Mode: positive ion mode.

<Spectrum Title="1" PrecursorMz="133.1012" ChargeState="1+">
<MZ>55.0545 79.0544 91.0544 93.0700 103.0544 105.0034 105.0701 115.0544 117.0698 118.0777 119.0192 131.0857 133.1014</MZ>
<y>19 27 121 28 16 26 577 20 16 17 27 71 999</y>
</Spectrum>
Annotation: Ion formula C10H13+; adduct and structure open. RT = 18.2 min.
Peak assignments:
- 79.0544: C6H7+ loss of C4H6
- 91.0544: C7H7+ loss of C3H6
- 93.0700: C7H9+ loss of C3H4
- 105.0701: C8H9+ loss of C2H4
- 133.1014: C10H13+ precursor

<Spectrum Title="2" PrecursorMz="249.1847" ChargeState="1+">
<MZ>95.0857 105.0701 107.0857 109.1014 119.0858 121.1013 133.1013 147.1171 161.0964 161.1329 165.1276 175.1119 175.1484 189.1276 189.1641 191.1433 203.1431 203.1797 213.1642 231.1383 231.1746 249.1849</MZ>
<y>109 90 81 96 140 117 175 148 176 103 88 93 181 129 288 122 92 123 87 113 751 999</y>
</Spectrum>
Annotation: Likely formula C16H24O2 ([M+H]+, ion C16H25O2+). RT = 18.2 min.
Peak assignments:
- 95.0857: C7H11+
- 105.0701: C8H9+
- 107.0857: C8H11+
- 109.1014: C8H13+
- 119.0858: C9H11+
- 121.1013: C9H13+
- 133.1013: C10H13+
- 147.1171: C11H15+
- 161.0964: C11H13O+ loss of C5H12O
- 161.1329: C12H17+ loss of C4H8O2
- 165.1276: C11H17O+ loss of C5H8O
- 175.1119: C12H15O+ loss of C4H10O
- 175.1484: C13H19+ loss of C3H6O2
- 189.1276: C13H17O+ loss of C3H8O
- 189.1641: C14H21+ loss of C2H4O2
- 191.1433: C13H19O+ loss of C3H6O
- 203.1431: C14H19O+ loss of C2H6O
- 203.1797: C15H23+ loss of CH2O2
- 213.1642: C16H21+ loss of 2 H2O
- 231.1746: C16H23O+ loss of H2O
- 249.1849: C16H25O2+ precursor

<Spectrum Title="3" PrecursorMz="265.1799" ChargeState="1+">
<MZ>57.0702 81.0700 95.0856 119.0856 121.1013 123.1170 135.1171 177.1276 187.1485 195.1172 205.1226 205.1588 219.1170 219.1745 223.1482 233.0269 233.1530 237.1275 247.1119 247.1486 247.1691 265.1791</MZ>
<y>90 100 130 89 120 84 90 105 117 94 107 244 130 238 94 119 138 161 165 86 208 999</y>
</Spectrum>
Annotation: Ion formula C16H25O3+; adduct and structure open. RT = 18.2 min.
Peak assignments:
- 57.0702: C4H9+
- 81.0700: C6H9+
- 95.0856: C7H11+
- 119.0856: C9H11+
- 121.1013: C9H13+
- 123.1170: C9H15+
- 135.1171: C10H15+
- 177.1276: C12H17O+ loss of C4H8O2
- 187.1485: C14H19+ loss of C2H6O3
- 195.1172: C15H15+ loss of CH10O3
- 205.1226: C13H17O2+ loss of C3H8O
- 205.1588: C14H21O+ loss of C2H4O2
- 219.1745: C15H23O+ loss of CH2O2
- 233.1530: C15H21O2+ loss of CH4O
- 247.1691: C16H23O2+ loss of H2O
- 265.1791: C16H25O3+ precursor

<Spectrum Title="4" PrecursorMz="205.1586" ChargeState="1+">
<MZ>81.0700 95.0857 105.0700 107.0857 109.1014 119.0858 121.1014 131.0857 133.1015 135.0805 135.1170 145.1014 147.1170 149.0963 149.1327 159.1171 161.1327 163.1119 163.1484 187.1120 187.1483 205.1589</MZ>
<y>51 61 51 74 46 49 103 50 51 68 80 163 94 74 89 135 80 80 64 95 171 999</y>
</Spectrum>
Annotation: Ion formula C14H21O+; adduct and structure open. RT = 18.3 min.
Peak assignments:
- 81.0700: C6H9+
- 95.0857: C7H11+
- 105.0700: C8H9+
- 107.0857: C8H11+ loss of C6H10O
- 109.1014: C8H13+ loss of C6H8O
- 119.0858: C9H11+ loss of C5H10O
- 121.1014: C9H13+ loss of C5H8O
- 131.0857: C10H11+ loss of C4H10O
- 133.1015: C10H13+ loss of C4H8O
- 135.0805: C9H11O+ loss of C5H10
- 135.1170: C10H15+ loss of C4H6O
- 145.1014: C11H13+ loss of C3H8O
- 147.1170: C11H15+ loss of C3H6O
- 149.0963: C10H13O+ loss of C4H8
- 149.1327: C11H17+ loss of C3H4O
- 159.1171: C12H15+ loss of C2H6O
- 161.1327: C12H17+ loss of C2H4O
- 163.1119: C11H15O+ loss of C3H6
- 163.1484: C12H19+ loss of C2H2O
- 187.1483: C14H19+ loss of H2O
- 205.1589: C14H21O+ precursor

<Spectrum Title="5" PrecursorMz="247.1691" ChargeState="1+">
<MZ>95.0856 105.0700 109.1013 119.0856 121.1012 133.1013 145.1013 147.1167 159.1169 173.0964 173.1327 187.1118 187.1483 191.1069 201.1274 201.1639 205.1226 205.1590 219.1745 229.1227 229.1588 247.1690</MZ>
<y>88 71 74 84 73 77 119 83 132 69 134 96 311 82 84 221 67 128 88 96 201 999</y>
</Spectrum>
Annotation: Ion formula C16H23O2+; adduct and structure open. RT = 18.3 min.
Peak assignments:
- 95.0856: C7H11+
- 105.0700: C8H9+
- 109.1013: C8H13+
- 119.0856: C9H11+
- 121.1012: C9H13+
- 133.1013: C10H13+
- 145.1013: C11H13+
- 147.1167: C11H15+
- 159.1169: C12H15+ loss of C4H8O2
- 173.0964: C12H13O+ loss of C4H10O
- 173.1327: C13H17+ loss of C3H6O2
- 187.1118: C13H15O+ loss of C3H8O
- 187.1483: C14H19+ loss of C2H4O2
- 191.1069: C12H15O2+ loss of C4H8
- 201.1274: C14H17O+ loss of C2H6O
- 201.1639: C15H21+ loss of CH2O2
- 205.1226: C13H17O2+ loss of C3H6
- 205.1590: C14H21O+ loss of C2H2O
- 219.1745: C15H23O+ loss of CO
- 229.1588: C16H21O+ loss of H2O
- 247.1690: C16H23O2+ precursor

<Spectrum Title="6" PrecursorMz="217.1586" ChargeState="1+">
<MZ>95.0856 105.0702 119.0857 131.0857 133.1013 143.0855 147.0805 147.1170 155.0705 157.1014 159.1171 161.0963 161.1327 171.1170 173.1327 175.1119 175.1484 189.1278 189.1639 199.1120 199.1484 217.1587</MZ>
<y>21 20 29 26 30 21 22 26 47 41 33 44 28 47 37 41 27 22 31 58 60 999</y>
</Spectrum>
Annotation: Ion formula C15H21O+; adduct and structure open. RT = 18.3 min.
Peak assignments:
- 95.0856: C7H11+
- 105.0702: C8H9+
- 119.0857: C9H11+ loss of C6H10O
- 131.0857: C10H11+ loss of C5H10O
- 133.1013: C10H13+ loss of C5H8O
- 143.0855: C11H11+ loss of C4H10O
- 147.0805: C10H11O+ loss of C5H10
- 147.1170: C11H15+ loss of C4H6O
- 157.1014: C12H13+ loss of C3H8O
- 159.1171: C12H15+ loss of C3H6O
- 161.0963: C11H13O+ loss of C4H8
- 161.1327: C12H17+ loss of C3H4O
- 171.1170: C13H15+ loss of C2H6O
- 173.1327: C13H17+ loss of C2H4O
- 175.1119: C12H15O+ loss of C3H6
- 175.1484: C13H19+ loss of C2H2O
- 189.1278: C13H17O+ loss of C2H4
- 189.1639: C14H21+ loss of CO
- 199.1484: C15H19+ loss of H2O
- 217.1587: C15H21O+ precursor

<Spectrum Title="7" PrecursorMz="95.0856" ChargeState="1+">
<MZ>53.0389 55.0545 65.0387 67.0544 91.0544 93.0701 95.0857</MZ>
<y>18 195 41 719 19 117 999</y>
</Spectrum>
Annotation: Ion formula C7H11+; adduct and structure open. RT = 18.4 min.
Peak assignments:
- 55.0545: C4H7+ loss of C3H4
- 65.0387: C5H5+ loss of C2H6
- 67.0544: C5H7+ loss of C2H4
- 95.0857: C7H11+ precursor

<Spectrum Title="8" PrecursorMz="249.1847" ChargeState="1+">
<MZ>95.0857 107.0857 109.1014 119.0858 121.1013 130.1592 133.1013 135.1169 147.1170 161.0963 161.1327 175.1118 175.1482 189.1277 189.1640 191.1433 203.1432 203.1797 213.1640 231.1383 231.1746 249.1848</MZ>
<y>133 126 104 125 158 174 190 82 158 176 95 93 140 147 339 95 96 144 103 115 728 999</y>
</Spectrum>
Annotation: Ion formula C16H25O2+; adduct and structure open. RT = 18.4 min.
Peak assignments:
- 95.0857: C7H11+
- 107.0857: C8H11+
- 109.1014: C8H13+
- 119.0858: C9H11+
- 121.1013: C9H13+
- 133.1013: C10H13+
- 135.1169: C10H15+
- 147.1170: C11H15+
- 161.0963: C11H13O+ loss of C5H12O
- 161.1327: C12H17+ loss of C4H8O2
- 175.1118: C12H15O+ loss of C4H10O
- 175.1482: C13H19+ loss of C3H6O2
- 189.1277: C13H17O+ loss of C3H8O
- 189.1640: C14H21+ loss of C2H4O2
- 191.1433: C13H19O+ loss of C3H6O
- 203.1432: C14H19O+ loss of C2H6O
- 203.1797: C15H23+ loss of CH2O2
- 213.1640: C16H21+ loss of 2 H2O
- 231.1746: C16H23O+ loss of H2O
- 249.1848: C16H25O2+ precursor

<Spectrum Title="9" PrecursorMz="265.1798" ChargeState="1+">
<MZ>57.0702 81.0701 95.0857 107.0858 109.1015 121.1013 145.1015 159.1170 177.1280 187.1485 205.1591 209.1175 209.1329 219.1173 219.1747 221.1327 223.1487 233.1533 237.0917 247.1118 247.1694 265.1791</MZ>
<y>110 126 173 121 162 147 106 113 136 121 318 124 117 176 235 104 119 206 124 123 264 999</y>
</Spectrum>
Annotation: Ion formula C16H25O3+; adduct and structure open. RT = 18.4 min.
Peak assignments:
- 57.0702: C4H9+
- 81.0701: C6H9+
- 95.0857: C7H11+
- 107.0858: C8H11+
- 109.1015: C8H13+
- 121.1013: C9H13+
- 145.1015: C11H13+
- 159.1170: C12H15+
- 177.1280: C12H17O+ loss of C4H8O2
- 187.1485: C14H19+ loss of C2H6O3
- 205.1591: C14H21O+ loss of C2H4O2
- 209.1175: C12H17O3+ loss of C4H8
- 219.1747: C15H23O+ loss of CH2O2
- 233.1533: C15H21O2+ loss of CH4O
- 247.1694: C16H23O2+ loss of H2O
- 265.1791: C16H25O3+ precursor

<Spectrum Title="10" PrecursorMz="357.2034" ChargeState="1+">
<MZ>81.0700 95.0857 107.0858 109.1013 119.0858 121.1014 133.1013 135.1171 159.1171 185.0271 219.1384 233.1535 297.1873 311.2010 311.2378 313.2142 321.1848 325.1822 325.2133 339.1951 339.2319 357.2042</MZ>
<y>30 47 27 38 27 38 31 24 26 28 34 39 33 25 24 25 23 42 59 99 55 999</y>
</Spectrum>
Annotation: Likely formula C20H30O4 ([M+Na]+, ion C20H30NaO4+). RT = 18.4 min.
Peak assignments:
- 81.0700: C6H9+
- 95.0857: C7H11+
- 107.0858: C8H11+
- 109.1013: C8H13+
- 119.0858: C9H11+
- 121.1014: C9H13+
- 133.1013: C10H13+
- 135.1171: C10H15+
- 159.1171: C12H15+
- 219.1384: C14H19O2+
- 233.1535: C15H21O2+
- 313.2142: C19H30NaO2+ loss of CO2
- 339.1951: C20H28NaO3+ loss of H2O
- 357.2042: C20H30NaO4+ precursor

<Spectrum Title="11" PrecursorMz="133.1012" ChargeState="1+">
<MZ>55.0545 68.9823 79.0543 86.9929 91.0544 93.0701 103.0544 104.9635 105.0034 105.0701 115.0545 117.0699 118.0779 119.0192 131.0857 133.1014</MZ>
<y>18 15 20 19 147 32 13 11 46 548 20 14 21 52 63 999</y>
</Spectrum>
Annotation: Ion formula C10H13+; adduct and structure open. RT = 18.5 min.
Peak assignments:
- 91.0544: C7H7+ loss of C3H6
- 93.0701: C7H9+ loss of C3H4
- 105.0701: C8H9+ loss of C2H4
- 133.1014: C10H13+ precursor

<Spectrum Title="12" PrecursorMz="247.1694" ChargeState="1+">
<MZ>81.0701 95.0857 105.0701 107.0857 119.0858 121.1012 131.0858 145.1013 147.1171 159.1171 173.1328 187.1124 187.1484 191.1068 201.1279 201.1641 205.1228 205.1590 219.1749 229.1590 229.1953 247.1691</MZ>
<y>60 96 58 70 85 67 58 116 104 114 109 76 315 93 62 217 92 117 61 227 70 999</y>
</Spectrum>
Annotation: Ion formula C16H23O2+; adduct and structure open. RT = 18.5 min.
Peak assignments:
- 81.0701: C6H9+
- 95.0857: C7H11+
- 105.0701: C8H9+
- 107.0857: C8H11+
- 119.0858: C9H11+
- 121.1012: C9H13+
- 131.0858: C10H11+
- 145.1013: C11H13+
- 147.1171: C11H15+
- 159.1171: C12H15+ loss of C4H8O2
- 173.1328: C13H17+ loss of C3H6O2
- 187.1124: C13H15O+ loss of C3H8O
- 187.1484: C14H19+ loss of C2H4O2
- 191.1068: C12H15O2+ loss of C4H8
- 201.1279: C14H17O+ loss of C2H6O
- 201.1641: C15H21+ loss of CH2O2
- 205.1228: C13H17O2+ loss of C3H6
- 205.1590: C14H21O+ loss of C2H2O
- 219.1749: C15H23O+ loss of CO
- 229.1590: C16H21O+ loss of H2O
- 247.1691: C16H23O2+ precursor

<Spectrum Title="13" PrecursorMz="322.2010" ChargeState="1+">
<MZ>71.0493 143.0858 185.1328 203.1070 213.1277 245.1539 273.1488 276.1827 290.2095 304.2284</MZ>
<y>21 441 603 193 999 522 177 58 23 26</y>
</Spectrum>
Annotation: Likely formula C18H24O4 ([M+NH4]+, ion C18H28NO4+). RT = 18.5 min.
Peak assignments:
- 143.0858: C11H11+
- 185.1328: C14H17+
- 203.1070: C13H15O2+
- 213.1277: C15H17O+
- 245.1539: C16H21O2+ loss of C2H7NO2
- 273.1488: C17H21O3+ loss of CH7NO

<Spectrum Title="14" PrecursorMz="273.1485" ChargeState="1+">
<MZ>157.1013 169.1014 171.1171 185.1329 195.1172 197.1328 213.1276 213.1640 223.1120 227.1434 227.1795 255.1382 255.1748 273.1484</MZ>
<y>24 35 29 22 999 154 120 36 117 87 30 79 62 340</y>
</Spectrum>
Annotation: Ion formula C17H21O3+; adduct and structure open. RT = 18.5 min.
Peak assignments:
- 195.1172: C15H15+ loss of C2H6O3
- 197.1328: C15H17+ loss of C2H4O3
- 213.1276: C15H17O+ loss of C2H4O2
- 223.1120: C16H15O+ loss of CH6O2
- 227.1434: C16H19O+ loss of CH2O2
- 255.1382: C17H19O2+ loss of H2O
- 273.1484: C17H21O3+ precursor

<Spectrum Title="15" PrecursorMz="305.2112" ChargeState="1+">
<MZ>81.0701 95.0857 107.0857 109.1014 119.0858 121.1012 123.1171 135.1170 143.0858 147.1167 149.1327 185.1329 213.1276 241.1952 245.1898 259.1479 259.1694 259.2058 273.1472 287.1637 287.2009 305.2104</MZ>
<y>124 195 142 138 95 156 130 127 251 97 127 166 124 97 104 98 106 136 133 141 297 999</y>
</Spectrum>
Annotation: Ion formula C19H29O3+; adduct and structure open. RT = 18.5 min.
Peak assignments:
- 81.0701: C6H9+
- 95.0857: C7H11+
- 107.0857: C8H11+
- 109.1014: C8H13+
- 119.0858: C9H11+
- 121.1012: C9H13+
- 123.1171: C9H15+
- 135.1170: C10H15+
- 143.0858: C11H11+
- 147.1167: C11H15+
- 149.1327: C11H17+
- 185.1329: C14H17+
- 241.1952: C18H25+ loss of CH2O2 + H2O
- 245.1898: C17H25O+ loss of C2H4O2
- 259.1694: C17H23O2+ loss of C2H6O
- 259.2058: C18H27O+ loss of CH2O2
- 287.2009: C19H27O2+ loss of H2O
- 305.2104: C19H29O3+ precursor

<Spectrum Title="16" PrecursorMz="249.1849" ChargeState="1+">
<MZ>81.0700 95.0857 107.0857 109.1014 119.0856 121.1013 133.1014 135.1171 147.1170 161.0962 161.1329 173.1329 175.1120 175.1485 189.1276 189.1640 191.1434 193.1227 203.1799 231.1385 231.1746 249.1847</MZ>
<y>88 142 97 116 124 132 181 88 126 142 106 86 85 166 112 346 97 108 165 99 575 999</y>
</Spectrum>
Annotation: Ion formula C16H25O2+; adduct and structure open. RT = 18.5 min.
Peak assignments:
- 81.0700: C6H9+
- 95.0857: C7H11+
- 107.0857: C8H11+
- 109.1014: C8H13+
- 119.0856: C9H11+
- 121.1013: C9H13+
- 133.1014: C10H13+
- 135.1171: C10H15+
- 147.1170: C11H15+
- 161.0962: C11H13O+ loss of C5H12O
- 161.1329: C12H17+ loss of C4H8O2
- 173.1329: C13H17+ loss of C3H8O2
- 175.1120: C12H15O+ loss of C4H10O
- 175.1485: C13H19+ loss of C3H6O2
- 189.1276: C13H17O+ loss of C3H8O
- 189.1640: C14H21+ loss of C2H4O2
- 191.1434: C13H19O+ loss of C3H6O
- 193.1227: C12H17O2+ loss of C4H8
- 203.1799: C15H23+ loss of CH2O2
- 231.1746: C16H23O+ loss of H2O
- 249.1847: C16H25O2+ precursor

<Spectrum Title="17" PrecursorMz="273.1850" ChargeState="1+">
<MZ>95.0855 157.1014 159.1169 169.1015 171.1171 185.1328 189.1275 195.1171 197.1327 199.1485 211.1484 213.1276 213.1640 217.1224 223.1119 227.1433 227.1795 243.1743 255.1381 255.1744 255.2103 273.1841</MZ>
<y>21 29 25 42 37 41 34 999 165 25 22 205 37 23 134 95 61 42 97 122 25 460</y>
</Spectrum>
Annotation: Ion formula C18H25O2+; adduct and structure open. RT = 18.5 min.
Peak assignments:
- 169.1015: C13H13+
- 185.1328: C14H17+ loss of C4H8O2
- 195.1171: C15H15+ loss of C3H10O2
- 197.1327: C15H17+ loss of C3H8O2
- 213.1276: C15H17O+ loss of C3H8O
- 227.1433: C16H19O+ loss of C2H6O
- 227.1795: C17H23+ loss of CH2O2
- 243.1743: C17H23O+ loss of CH2O
- 255.1744: C18H23O+ loss of H2O
- 273.1841: C18H25O2+ precursor

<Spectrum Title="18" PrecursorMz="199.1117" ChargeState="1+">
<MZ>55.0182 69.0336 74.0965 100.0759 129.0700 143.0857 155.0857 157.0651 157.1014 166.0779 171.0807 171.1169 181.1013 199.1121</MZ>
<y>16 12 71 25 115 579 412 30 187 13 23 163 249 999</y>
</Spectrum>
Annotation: Ion formula C14H15O+; adduct and structure open. RT = 18.6 min.
Peak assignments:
- 129.0700: C10H9+ loss of C4H6O
- 143.0857: C11H11+ loss of C3H4O
- 155.0857: C12H11+ loss of C2H4O
- 157.0651: C11H9O+ loss of C3H6
- 157.1014: C12H13+ loss of C2H2O
- 171.1169: C13H15+ loss of CO
- 181.1013: C14H13+ loss of H2O
- 199.1121: C14H15O+ precursor

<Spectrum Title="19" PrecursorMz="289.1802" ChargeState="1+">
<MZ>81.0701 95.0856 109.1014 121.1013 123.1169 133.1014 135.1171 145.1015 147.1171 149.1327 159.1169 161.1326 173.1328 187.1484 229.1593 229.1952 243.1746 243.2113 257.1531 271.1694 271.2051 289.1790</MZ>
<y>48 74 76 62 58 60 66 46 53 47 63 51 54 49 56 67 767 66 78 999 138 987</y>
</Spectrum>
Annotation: Likely formula C18H24O3 ([M+H]+, ion C18H25O3+). RT = 18.6 min.
Peak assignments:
- 81.0701: C6H9+
- 95.0856: C7H11+
- 109.1014: C8H13+
- 121.1013: C9H13+
- 123.1169: C9H15+
- 133.1014: C10H13+
- 135.1171: C10H15+
- 145.1015: C11H13+
- 147.1171: C11H15+
- 149.1327: C11H17+
- 159.1169: C12H15+
- 161.1326: C12H17+
- 173.1328: C13H17+
- 187.1484: C14H19+
- 229.1593: C16H21O+ loss of C2H4O2
- 243.1746: C17H23O+ loss of CH2O2
- 257.1531: C17H21O2+ loss of CH4O
- 271.1694: C18H23O2+ loss of H2O
- 289.1790: C18H25O3+ precursor

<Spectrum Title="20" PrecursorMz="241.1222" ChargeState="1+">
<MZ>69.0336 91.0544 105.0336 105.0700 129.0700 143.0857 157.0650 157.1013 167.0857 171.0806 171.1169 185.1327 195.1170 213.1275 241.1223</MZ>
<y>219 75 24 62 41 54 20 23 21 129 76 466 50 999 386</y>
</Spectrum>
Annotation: Ion formula C16H17O2+; adduct and structure open. RT = 18.7 min.
Peak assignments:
- 69.0336: C4H5O+
- 91.0544: C7H7+
- 105.0700: C8H9+
- 129.0700: C10H9+
- 143.0857: C11H11+ loss of C5H6O2
- 171.0806: C12H11O+ loss of C4H6O
- 171.1169: C13H15+ loss of C3H2O2
- 185.1327: C14H17+ loss of C2O2
- 195.1170: C15H15+ loss of CH2O2
- 213.1275: C15H17O+ loss of CO
- 241.1223: C16H17O2+ precursor

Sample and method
Acquired on: Q Exactive HF
Preparation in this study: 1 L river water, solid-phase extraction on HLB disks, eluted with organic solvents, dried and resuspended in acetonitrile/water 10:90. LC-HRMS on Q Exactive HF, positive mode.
Method: LC-HRMS Q Exactive HF, positive mode
Setting: river, Luxembourg monitoring
Material: river surface water
Extract: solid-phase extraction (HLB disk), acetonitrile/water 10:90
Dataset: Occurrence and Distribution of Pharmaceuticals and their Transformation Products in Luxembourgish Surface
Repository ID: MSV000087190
